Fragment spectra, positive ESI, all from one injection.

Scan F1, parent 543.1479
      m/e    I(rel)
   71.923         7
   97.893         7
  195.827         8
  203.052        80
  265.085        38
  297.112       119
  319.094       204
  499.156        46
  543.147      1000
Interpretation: Ion C25H28NaO12+, likely [M+Na]+ of C25H28O12; structure open. It comes off at 264 s.
Peak formulas, by exact mass: 203.052 C6H12NaO6+; 297.112 C18H17O4+; 319.094 C18H16NaO4+; 499.156 C24H28NaO10+ loss of CO2; 543.147 precursor

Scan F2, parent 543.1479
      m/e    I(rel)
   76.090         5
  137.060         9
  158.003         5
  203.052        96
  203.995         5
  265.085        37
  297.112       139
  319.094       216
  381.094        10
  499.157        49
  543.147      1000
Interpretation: Ion C25H28NaO12+, likely [M+Na]+ of C25H28O12; structure open. It comes off at 265 s.
Peak formulas, by exact mass: 137.060 C8H9O2+; 203.052 C6H12NaO6+; 265.085 C17H13O3+; 297.112 C18H17O4+; 319.094 C18H16NaO4+; 381.094 C19H18NaO7+; 499.157 C24H28NaO10+ loss of CO2; 543.147 precursor

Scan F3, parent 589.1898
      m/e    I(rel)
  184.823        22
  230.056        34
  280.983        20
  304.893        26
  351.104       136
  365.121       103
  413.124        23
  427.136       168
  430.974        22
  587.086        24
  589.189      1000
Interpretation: Ion C27H34NaO13+, likely [M+Na]+ of C27H34O13; structure open. It comes off at 265 s.
Peak formulas, by exact mass: 230.056 C11H11NaO4+•; 351.104 C15H20NaO8+; 365.121 C16H22NaO8+; 413.124 C22H21O8+; 427.136 C21H24NaO8+; 589.189 precursor

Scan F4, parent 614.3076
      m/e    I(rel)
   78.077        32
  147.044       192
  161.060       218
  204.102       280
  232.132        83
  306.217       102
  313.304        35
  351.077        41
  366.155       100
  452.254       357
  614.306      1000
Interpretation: Ion C32H44N3O9+, likely [M+H]+ of C32H43N3O9; structure open. Class: Organooxygen compounds. It comes off at 264 s.
Peak formulas, by exact mass: 147.044 C9H7O2+; 161.060 C10H9O2+; 204.102 C12H14NO2+; 232.132 C14H18NO2+; 306.217 C17H28N3O2+; 366.155 C18H24NO7+; 452.254 C26H34N3O4+; 614.306 precursor
Structure candidates for C32H43N3O9 [M+H]+, most likely first: COc1ccc(C=CC(=O)NCCCCNCCCNC(=O)C=Cc2ccc(OC3OC(CO)C(O)C(O)C3O)cc2)cc1 (in silico) (0.21); something else (0.79)

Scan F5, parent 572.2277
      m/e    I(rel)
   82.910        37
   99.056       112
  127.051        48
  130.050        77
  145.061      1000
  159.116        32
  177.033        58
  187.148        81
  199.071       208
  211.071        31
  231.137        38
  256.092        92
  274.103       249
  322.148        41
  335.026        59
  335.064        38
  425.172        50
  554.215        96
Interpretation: C26H31FN7O7+ fits the precursor and fragments; [M+H]+ of C26H30FN7O7. Structure not assigned. It comes off at 263 s.
Peak formulas, by exact mass: 99.056 C4H7N2O+; 130.050 C5H8NO3+; 145.061 C5H9N2O3+; 187.148 C14H19+; 199.071 C8H11N2O4+; 256.092 C10H14N3O5+; 554.215 C26H29FN7O6+ loss of H2O

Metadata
Sample origin: Tanacetum parthenium
Acquired on: Orbitrap Fusion
Material: leaf
Setting: botanical garden, adult live plants
Data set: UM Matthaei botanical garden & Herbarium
